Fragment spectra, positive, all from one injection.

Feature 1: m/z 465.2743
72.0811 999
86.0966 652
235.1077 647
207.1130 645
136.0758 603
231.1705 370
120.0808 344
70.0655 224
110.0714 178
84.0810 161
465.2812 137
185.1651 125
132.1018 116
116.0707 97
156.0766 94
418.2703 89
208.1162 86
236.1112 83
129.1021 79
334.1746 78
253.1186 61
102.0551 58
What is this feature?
C23H37N4O6+; most likely C23H36N4O6 as [M+H]+. No structure assigned. Estimated probability 0.98. RT = 145 s.
Assigned peaks: m/z 70.0655 C4H8N+; m/z 72.0811 C4H10N+; m/z 84.0810 C5H10N+; m/z 86.0966 C5H12N+; m/z 102.0551 C4H8NO2+; m/z 110.0714 C5H8N3+; m/z 116.0707 C5H10NO2+; m/z 120.0808 C8H10N+; m/z 129.1021 C6H13N2O+; m/z 132.1018 C6H14NO2+; m/z 136.0758 C8H10NO+; m/z 156.0766 C6H10N3O2+; m/z 185.1651 C10H21N2O+; m/z 207.1130 C11H15N2O2+; m/z 231.1705 C11H23N2O3+; m/z 235.1077 C12H15N2O3+; m/z 253.1186 C12H17N2O4+

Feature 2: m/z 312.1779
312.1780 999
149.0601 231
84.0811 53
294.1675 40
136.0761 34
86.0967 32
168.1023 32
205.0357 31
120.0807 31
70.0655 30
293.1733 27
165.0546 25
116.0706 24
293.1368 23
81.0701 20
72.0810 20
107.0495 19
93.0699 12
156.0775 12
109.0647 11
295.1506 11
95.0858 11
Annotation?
C14H27NNaO5+; most likely C14H27NO5 as [M+Na]+. No structure assigned. This ion alone may not settle the call. Estimated probability 0.91. RT = 151 s.
Assigned peaks: m/z 70.0655 C4H8N+; m/z 72.0810 C4H10N+; m/z 81.0701 C6H9+; m/z 84.0811 C5H10N+; m/z 86.0967 C5H12N+; m/z 93.0699 C7H9+; m/z 95.0858 C7H11+; m/z 107.0495 C7H7O+; m/z 109.0647 C7H9O+; m/z 116.0706 C5H10NO2+; m/z 120.0807 C8H10N+; m/z 136.0761 C8H10NO+; m/z 149.0601 C9H9O2+; m/z 165.0546 C9H9O3+; m/z 168.1023 C9H14NO2+; m/z 294.1675 C14H25NNaO4+; m/z 295.1506 C14H24NaO5+; m/z 312.1780 C14H27NNaO5+ precursor

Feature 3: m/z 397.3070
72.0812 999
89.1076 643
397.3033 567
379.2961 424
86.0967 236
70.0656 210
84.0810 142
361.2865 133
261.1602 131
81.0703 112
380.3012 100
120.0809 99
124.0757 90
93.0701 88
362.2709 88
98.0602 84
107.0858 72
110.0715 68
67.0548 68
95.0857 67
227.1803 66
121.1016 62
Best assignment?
Not annotated. RT = 151 s

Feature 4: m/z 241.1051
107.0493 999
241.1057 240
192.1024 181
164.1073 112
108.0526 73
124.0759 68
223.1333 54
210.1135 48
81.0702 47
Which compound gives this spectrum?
C10H18NaO5+; most likely C10H18O5 as [M+Na]+. No structure assigned. This ion alone may not settle the call. Estimated probability 0.92. RT = 152 s.
Assigned peaks: m/z 81.0702 C6H9+; m/z 107.0493 C7H7O+; m/z 241.1057 C10H18NaO5+ precursor

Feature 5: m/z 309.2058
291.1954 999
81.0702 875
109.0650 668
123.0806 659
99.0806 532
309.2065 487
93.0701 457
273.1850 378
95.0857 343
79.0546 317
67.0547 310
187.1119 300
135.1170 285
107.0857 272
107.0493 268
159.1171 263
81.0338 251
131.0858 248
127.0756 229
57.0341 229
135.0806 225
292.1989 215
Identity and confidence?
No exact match. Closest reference: FA 18:3;O2 ([M+H-H2O]+ 293.2111), shifted by +15.9949 (+O). That gives C18H29O4+. The formula is firmer than the structure. RT = 154 s.
Assigned peaks: m/z 57.0341 C3H5O+; m/z 67.0547 C5H7+; m/z 79.0546 C6H7+; m/z 81.0338 C5H5O+; m/z 81.0702 C6H9+; m/z 93.0701 C7H9+; m/z 95.0857 C7H11+; m/z 99.0806 C6H11O+; m/z 107.0493 C7H7O+; m/z 107.0857 C8H11+; m/z 109.0650 C7H9O+; m/z 123.0806 C8H11O+; m/z 127.0756 C7H11O2+; m/z 131.0858 C10H11+; m/z 135.0806 C9H11O+; m/z 135.1170 C10H15+; m/z 159.1171 C12H15+; m/z 291.1954 C18H27O3+; m/z 309.2065 C18H29O4+ precursor

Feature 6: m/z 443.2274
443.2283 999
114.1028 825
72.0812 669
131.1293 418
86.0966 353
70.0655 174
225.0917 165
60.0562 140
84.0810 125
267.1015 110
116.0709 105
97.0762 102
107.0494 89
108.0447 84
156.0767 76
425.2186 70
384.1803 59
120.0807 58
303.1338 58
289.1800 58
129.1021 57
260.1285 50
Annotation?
C23H31N4O5+; most likely C23H30N4O5 as [M+H]+. No structure assigned. Estimated probability 0.96. RT = 156 s.
Assigned peaks: m/z 70.0655 C4H8N+; m/z 72.0812 C4H10N+; m/z 84.0810 C5H10N+; m/z 86.0966 C5H12N+; m/z 97.0762 C5H9N2+; m/z 107.0494 C7H7O+; m/z 108.0447 C6H6NO+; m/z 114.1028 C5H12N3+; m/z 116.0709 C5H10NO2+; m/z 120.0807 C8H10N+; m/z 129.1021 C6H13N2O+; m/z 131.1293 C5H15N4+; m/z 156.0767 C6H10N3O2+; m/z 225.0917 C15H13O2+; m/z 260.1285 C15H18NO3+; m/z 267.1015 C17H15O3+; m/z 289.1800 C18H25O3+; m/z 303.1338 C16H19N2O4+; m/z 384.1803 C22H26NO5+; m/z 425.2186 C23H29N4O4+; m/z 443.2283 C23H31N4O5+ precursor

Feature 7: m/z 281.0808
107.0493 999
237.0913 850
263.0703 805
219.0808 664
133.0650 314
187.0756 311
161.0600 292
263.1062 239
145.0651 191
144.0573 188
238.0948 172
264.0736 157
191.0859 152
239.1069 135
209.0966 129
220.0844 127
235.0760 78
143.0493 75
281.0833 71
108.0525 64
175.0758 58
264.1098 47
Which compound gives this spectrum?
Composition C17H13O4+; not identified further. Estimated probability 1.00. RT = 165 s.
Assigned peaks: m/z 107.0493 C7H7O+; m/z 133.0650 C9H9O+; m/z 143.0493 C10H7O+; m/z 144.0573 C10H8O+•; m/z 145.0651 C10H9O+; m/z 161.0600 C10H9O2+; m/z 191.0859 C15H11+; m/z 209.0966 C15H13O+; m/z 219.0808 C16H11O+; m/z 235.0760 C16H11O2+; m/z 237.0913 C16H13O2+; m/z 263.0703 C17H11O3+; m/z 281.0833 C17H13O4+ precursor

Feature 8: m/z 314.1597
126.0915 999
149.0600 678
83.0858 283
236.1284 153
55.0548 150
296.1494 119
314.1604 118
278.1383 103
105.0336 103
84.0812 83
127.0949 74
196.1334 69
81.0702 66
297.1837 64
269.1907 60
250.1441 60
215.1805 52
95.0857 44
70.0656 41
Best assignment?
Composition C15H24NO6+; not identified further. Estimated probability 0.97. RT = 170 s.
Assigned peaks: m/z 55.0548 C4H7+; m/z 70.0656 C4H8N+; m/z 81.0702 C6H9+; m/z 83.0858 C6H11+; m/z 84.0812 C5H10N+; m/z 95.0857 C7H11+; m/z 105.0336 C7H5O+; m/z 126.0915 C7H12NO+; m/z 149.0600 C9H9O2+; m/z 196.1334 C11H18NO2+; m/z 236.1284 C13H18NO3+; m/z 250.1441 C14H20NO3+; m/z 278.1383 C15H20NO4+; m/z 296.1494 C15H22NO5+; m/z 314.1604 C15H24NO6+ precursor

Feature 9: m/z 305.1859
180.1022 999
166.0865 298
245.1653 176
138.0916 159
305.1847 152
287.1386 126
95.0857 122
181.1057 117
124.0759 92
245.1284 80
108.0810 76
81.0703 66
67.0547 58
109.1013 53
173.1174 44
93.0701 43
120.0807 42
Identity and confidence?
Composition C17H25N2O3+; not identified further. Estimated probability 0.98. RT = 174 s.
Assigned peaks: m/z 67.0547 C5H7+; m/z 81.0703 C6H9+; m/z 93.0701 C7H9+; m/z 95.0857 C7H11+; m/z 108.0810 C7H10N+; m/z 109.1013 C8H13+; m/z 120.0807 C8H10N+; m/z 124.0759 C7H10NO+; m/z 138.0916 C8H12NO+; m/z 166.0865 C9H12NO2+; m/z 173.1174 C9H17O3+; m/z 180.1022 C10H14NO2+; m/z 245.1284 C14H17N2O2+; m/z 245.1653 C15H21N2O+; m/z 305.1847 C17H25N2O3+ precursor

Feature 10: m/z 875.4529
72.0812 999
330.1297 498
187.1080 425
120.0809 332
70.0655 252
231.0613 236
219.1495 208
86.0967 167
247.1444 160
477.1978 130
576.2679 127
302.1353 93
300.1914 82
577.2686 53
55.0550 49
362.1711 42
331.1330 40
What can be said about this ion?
C41H63N8O13+; most likely C41H62N8O13 as [M+H]+. No structure assigned. Estimated probability 0.94. RT = 181 s.
Assigned peaks: m/z 55.0550 C4H7+; m/z 70.0655 C4H8N+; m/z 72.0812 C4H10N+; m/z 86.0967 C5H12N+; m/z 120.0809 C8H10N+; m/z 187.1080 C8H15N2O3+; m/z 219.1495 C13H19N2O+; m/z 231.0613 C8H11N2O6+; m/z 247.1444 C14H19N2O2+; m/z 300.1914 C14H26N3O4+

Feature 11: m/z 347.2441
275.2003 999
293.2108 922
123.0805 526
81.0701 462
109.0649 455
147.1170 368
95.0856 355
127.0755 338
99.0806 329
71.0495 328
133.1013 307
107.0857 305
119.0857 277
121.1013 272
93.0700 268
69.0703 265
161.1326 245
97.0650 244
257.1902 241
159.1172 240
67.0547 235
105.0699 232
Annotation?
C18H35O6+; most likely C18H34O6 as [M+H]+. No structure assigned. Estimated probability 0.97. RT = 182 s.
Assigned peaks: m/z 67.0547 C5H7+; m/z 69.0703 C5H9+; m/z 71.0495 C4H7O+; m/z 81.0701 C6H9+; m/z 93.0700 C7H9+; m/z 95.0856 C7H11+; m/z 97.0650 C6H9O+; m/z 99.0806 C6H11O+; m/z 105.0699 C8H9+; m/z 107.0857 C8H11+; m/z 109.0649 C7H9O+; m/z 119.0857 C9H11+; m/z 123.0805 C8H11O+; m/z 127.0755 C7H11O2+; m/z 133.1013 C10H13+; m/z 147.1170 C11H15+; m/z 159.1172 C12H15+; m/z 161.1326 C12H17+; m/z 257.1902 C18H25O+; m/z 275.2003 C18H27O2+; m/z 293.2108 C18H29O3+

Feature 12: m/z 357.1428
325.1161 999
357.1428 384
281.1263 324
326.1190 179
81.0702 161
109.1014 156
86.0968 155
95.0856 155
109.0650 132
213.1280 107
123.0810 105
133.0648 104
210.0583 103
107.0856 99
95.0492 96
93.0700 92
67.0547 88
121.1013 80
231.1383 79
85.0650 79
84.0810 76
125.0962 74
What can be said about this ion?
C17H22N2NaO5+; most likely C17H22N2O5 as [M+Na]+. No structure assigned. This ion alone may not settle the call. Estimated probability 0.92. RT = 184 s.
Assigned peaks: m/z 67.0547 C5H7+; m/z 81.0702 C6H9+; m/z 84.0810 C5H10N+; m/z 85.0650 C5H9O+; m/z 86.0968 C5H12N+; m/z 93.0700 C7H9+; m/z 95.0492 C6H7O+; m/z 95.0856 C7H11+; m/z 107.0856 C8H11+; m/z 109.0650 C7H9O+; m/z 109.1014 C8H13+; m/z 123.0810 C8H11O+; m/z 125.0962 C8H13O+; m/z 133.0648 C9H9O+; m/z 213.1280 C15H17O+; m/z 231.1383 C15H19O2+; m/z 281.1263 C15H18N2NaO2+; m/z 325.1161 C16H18N2NaO4+; m/z 357.1428 C17H22N2NaO5+ precursor

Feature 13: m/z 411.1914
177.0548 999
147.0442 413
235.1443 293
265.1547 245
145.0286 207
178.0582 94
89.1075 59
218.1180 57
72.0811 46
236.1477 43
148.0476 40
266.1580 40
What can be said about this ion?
Composition C23H27N2O5+; not identified further. Estimated probability 1.00. RT = 185 s.
Assigned peaks: m/z 72.0811 C4H10N+; m/z 89.1075 C4H13N2+; m/z 145.0286 C9H5O2+; m/z 147.0442 C9H7O2+; m/z 177.0548 C10H9O3+; m/z 218.1180 C13H16NO2+; m/z 235.1443 C13H19N2O2+; m/z 265.1547 C14H21N2O3+

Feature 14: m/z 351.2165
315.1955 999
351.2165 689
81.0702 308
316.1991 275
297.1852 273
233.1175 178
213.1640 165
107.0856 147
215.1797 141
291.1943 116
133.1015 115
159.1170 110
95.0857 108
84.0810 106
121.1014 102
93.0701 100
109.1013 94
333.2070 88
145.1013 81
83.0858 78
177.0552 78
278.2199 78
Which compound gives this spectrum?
The ion is best explained as C20H31O5+. RT = 185 s.
Assigned peaks: m/z 81.0702 C6H9+; m/z 83.0858 C6H11+; m/z 93.0701 C7H9+; m/z 95.0857 C7H11+; m/z 107.0856 C8H11+; m/z 109.1013 C8H13+; m/z 133.1015 C10H13+; m/z 145.1013 C11H13+; m/z 159.1170 C12H15+; m/z 177.0552 C10H9O3+; m/z 213.1640 C16H21+; m/z 215.1797 C16H23+; m/z 233.1175 C14H17O3+; m/z 291.1943 C18H27O3+; m/z 297.1852 C20H25O2+; m/z 315.1955 C20H27O3+; m/z 333.2070 C20H29O4+; m/z 351.2165 C20H31O5+ precursor

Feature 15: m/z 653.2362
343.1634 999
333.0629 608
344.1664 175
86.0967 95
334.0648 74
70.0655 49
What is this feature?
No confident match or formula. RT = 189 s

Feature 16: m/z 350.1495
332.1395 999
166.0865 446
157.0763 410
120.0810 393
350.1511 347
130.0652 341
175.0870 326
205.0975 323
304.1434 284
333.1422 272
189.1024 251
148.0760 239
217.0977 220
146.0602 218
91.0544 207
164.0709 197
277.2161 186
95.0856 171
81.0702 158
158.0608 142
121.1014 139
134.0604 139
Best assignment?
C20H20N3O3+; most likely C20H19N3O3 as [M+H]+. No structure assigned. Estimated probability 0.94. RT = 191 s.
Chance of each structure for C20H19N3O3 [M+H]+: O=C1NC(Cc2ccccc2)C(=O)N2C1CC1(O)c3ccccc3NC21 0.50; O=C1NC(Cc2cn(O)c3ccccc23)C(=O)NC1Cc1ccccc1 0.06; none of these 0.44
Assigned peaks: m/z 81.0702 C6H9+; m/z 91.0544 C7H7+; m/z 95.0856 C7H11+; m/z 120.0810 C8H10N+; m/z 130.0652 C9H8N+; m/z 134.0604 C8H8NO+; m/z 146.0602 C9H8NO+; m/z 148.0760 C9H10NO+; m/z 157.0763 C10H9N2+; m/z 158.0608 C10H8NO+; m/z 164.0709 C9H10NO2+; m/z 166.0865 C9H12NO2+; m/z 175.0870 C10H11N2O+; m/z 189.1024 C11H13N2O+; m/z 205.0975 C11H13N2O2+; m/z 217.0977 C12H13N2O2+; m/z 304.1434 C19H18N3O+; m/z 332.1395 C20H18N3O2+; m/z 350.1511 C20H20N3O3+ precursor

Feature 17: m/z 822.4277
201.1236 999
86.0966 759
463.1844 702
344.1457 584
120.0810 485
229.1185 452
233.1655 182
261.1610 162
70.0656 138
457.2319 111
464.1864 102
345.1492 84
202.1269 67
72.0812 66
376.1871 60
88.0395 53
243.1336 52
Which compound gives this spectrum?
C38H60N7O13+; most likely C38H59N7O13 as [M+H]+. No structure assigned. Class: Polypeptides. Estimated probability 0.92. RT = 194 s.
Assigned peaks: m/z 70.0656 C4H8N+; m/z 72.0812 C4H10N+; m/z 86.0966 C5H12N+; m/z 88.0395 C3H6NO2+; m/z 120.0810 C8H10N+; m/z 201.1236 C9H17N2O3+; m/z 229.1185 C10H17N2O4+; m/z 233.1655 C14H21N2O+; m/z 243.1336 C11H19N2O4+; m/z 261.1610 C15H21N2O2+

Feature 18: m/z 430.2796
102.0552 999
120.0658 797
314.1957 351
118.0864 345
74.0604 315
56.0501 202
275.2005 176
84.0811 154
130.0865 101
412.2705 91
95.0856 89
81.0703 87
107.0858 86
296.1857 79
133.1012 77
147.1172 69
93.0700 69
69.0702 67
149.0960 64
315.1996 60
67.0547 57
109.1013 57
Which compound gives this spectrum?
C22H40NO7+; most likely C22H39NO7 as [M+H]+. No structure assigned. Estimated probability 0.74. RT = 200 s.
Assigned peaks: m/z 56.0501 C3H6N+; m/z 67.0547 C5H7+; m/z 69.0702 C5H9+; m/z 74.0604 C3H8NO+; m/z 81.0703 C6H9+; m/z 84.0811 C5H10N+; m/z 93.0700 C7H9+; m/z 95.0856 C7H11+; m/z 102.0552 C4H8NO2+; m/z 107.0858 C8H11+; m/z 109.1013 C8H13+; m/z 118.0864 C5H12NO2+; m/z 120.0658 C4H10NO3+; m/z 130.0865 C6H12NO2+; m/z 133.1012 C10H13+; m/z 147.1172 C11H15+; m/z 149.0960 C10H13O+; m/z 296.1857 C16H26NO4+; m/z 314.1957 C16H28NO5+; m/z 412.2705 C22H38NO6+

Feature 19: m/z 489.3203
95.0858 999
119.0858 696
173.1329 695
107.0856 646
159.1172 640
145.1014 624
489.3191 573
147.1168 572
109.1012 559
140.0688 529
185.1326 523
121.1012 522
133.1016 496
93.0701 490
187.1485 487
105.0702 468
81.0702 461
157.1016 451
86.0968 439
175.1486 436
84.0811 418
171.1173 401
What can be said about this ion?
Best formula C28H39F3N4 as [M+H]+; not identified further. RT = 203 s.
Assigned peaks: m/z 81.0702 C6H9+; m/z 84.0811 C5H10N+; m/z 86.0968 C5H12N+; m/z 93.0701 C7H9+; m/z 95.0858 C7H11+; m/z 105.0702 C8H9+; m/z 107.0856 C8H11+; m/z 109.1012 C8H13+; m/z 119.0858 C9H11+; m/z 133.1016 C10H13+; m/z 140.0688 C5H9F3N+; m/z 145.1014 C11H13+; m/z 147.1168 C11H15+; m/z 157.1016 C12H13+; m/z 159.1172 C12H15+; m/z 171.1173 C13H15+; m/z 173.1329 C13H17+; m/z 175.1486 C13H19+; m/z 185.1326 C14H17+; m/z 187.1485 C14H19+; m/z 489.3191 C28H40F3N4+ precursor

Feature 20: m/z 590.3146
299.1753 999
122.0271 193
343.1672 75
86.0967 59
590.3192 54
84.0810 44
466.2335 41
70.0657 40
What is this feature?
Unknown. RT = 203 s

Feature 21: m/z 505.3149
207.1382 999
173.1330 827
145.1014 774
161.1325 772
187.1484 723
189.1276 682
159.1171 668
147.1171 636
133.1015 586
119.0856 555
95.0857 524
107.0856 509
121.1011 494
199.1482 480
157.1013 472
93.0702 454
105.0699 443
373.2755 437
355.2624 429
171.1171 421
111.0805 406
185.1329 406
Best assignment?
C29H45O7+; most likely C29H44O7 as [M+H]+. No structure assigned. Estimated probability 0.95. RT = 208 s.
Assigned peaks: m/z 93.0702 C7H9+; m/z 95.0857 C7H11+; m/z 105.0699 C8H9+; m/z 107.0856 C8H11+; m/z 111.0805 C7H11O+; m/z 119.0856 C9H11+; m/z 133.1015 C10H13+; m/z 145.1014 C11H13+; m/z 147.1171 C11H15+; m/z 157.1013 C12H13+; m/z 159.1171 C12H15+; m/z 161.1325 C12H17+; m/z 171.1171 C13H15+; m/z 173.1330 C13H17+; m/z 185.1329 C14H17+; m/z 187.1484 C14H19+; m/z 189.1276 C13H17O+; m/z 199.1482 C15H19+; m/z 207.1382 C13H19O2+; m/z 355.2624 C24H35O2+; m/z 373.2755 C24H37O3+

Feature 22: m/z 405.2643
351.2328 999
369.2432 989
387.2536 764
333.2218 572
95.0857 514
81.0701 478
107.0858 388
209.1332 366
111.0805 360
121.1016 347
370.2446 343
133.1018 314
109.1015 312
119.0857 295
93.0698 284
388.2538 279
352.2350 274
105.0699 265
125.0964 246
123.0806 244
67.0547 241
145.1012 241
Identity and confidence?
No annotation. RT = 208 s

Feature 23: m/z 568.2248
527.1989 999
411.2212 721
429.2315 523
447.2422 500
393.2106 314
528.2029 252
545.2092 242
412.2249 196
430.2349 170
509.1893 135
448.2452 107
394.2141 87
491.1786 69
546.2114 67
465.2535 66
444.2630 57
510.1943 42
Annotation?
No annotation. RT = 223 s

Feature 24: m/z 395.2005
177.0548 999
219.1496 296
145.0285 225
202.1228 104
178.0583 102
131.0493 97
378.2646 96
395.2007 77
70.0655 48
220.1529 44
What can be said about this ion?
Unknown. RT = 224 s

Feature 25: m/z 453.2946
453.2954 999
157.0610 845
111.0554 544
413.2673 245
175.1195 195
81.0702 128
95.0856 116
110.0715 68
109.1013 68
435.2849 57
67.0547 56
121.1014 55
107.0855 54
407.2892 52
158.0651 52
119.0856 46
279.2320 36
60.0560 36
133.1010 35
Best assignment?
Composition C24H41N2O6+; not identified further. Estimated probability 0.92. RT = 226 s.
Assigned peaks: m/z 67.0547 C5H7+; m/z 81.0702 C6H9+; m/z 95.0856 C7H11+; m/z 107.0855 C8H11+; m/z 109.1013 C8H13+; m/z 111.0554 C5H7N2O+; m/z 119.0856 C9H11+; m/z 133.1010 C10H13+; m/z 157.0610 C6H9N2O3+; m/z 279.2320 C18H31O2+; m/z 407.2892 C23H39N2O4+; m/z 413.2673 C21H37N2O6+; m/z 435.2849 C24H39N2O5+; m/z 453.2954 C24H41N2O6+ precursor

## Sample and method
Source: Mus musculus
Instrument: Q Exactive
Preparation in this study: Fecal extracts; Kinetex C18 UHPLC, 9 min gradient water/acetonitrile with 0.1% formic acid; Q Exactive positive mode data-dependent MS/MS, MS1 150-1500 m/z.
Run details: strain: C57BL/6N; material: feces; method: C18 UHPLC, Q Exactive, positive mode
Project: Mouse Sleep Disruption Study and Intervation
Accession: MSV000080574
